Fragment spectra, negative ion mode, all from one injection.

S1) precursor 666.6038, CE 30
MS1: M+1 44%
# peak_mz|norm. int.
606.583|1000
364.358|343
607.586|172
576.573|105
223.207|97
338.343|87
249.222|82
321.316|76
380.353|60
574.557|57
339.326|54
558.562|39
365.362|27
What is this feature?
The ion is C41H80NO5-. Class: Sphingolipids. Estimated probability 0.99. Retention 1071 s.
Assigned peaks: 223.207 = C15H27O-; 249.222 = C17H29O-; 321.316 = C22H41O-; 338.343 = C22H44NO-; 364.358 = C24H46NO-; 380.353 = C24H46NO2-; 574.557 = C38H72NO2- (C3H8O3 lost); 576.573 = C38H74NO2- (C3H6O3 lost); 606.583 = C39H76NO3- (C2H4O2 lost)

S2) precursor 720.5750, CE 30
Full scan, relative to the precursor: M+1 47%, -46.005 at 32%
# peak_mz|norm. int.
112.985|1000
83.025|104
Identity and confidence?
The ion is C41H77F3NO5-. Class: Sphingolipids. Another ion of the same compound would help confirm this. Estimated probability 0.98. Retention 1065 s.
Assigned peaks: 112.985 = C2F3O2-

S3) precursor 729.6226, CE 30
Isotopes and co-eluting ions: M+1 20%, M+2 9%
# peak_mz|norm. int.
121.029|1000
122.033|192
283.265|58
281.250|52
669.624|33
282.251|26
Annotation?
Not annotated. Retention 1066 s.

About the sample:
Sample origin: Caenorhabditis elegans
Acquired on: Thermo Orbitrap ID-X Tribrid
Study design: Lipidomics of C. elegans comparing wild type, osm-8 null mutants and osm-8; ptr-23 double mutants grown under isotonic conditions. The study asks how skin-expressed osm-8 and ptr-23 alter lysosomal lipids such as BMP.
Medium: NGM plates with OP50, 51 mM NaCl
Time: day 1 adult
Genotype: wild type
Material: whole worms (day 1 adults)
Method: negative mode lipidomics, C18
Study: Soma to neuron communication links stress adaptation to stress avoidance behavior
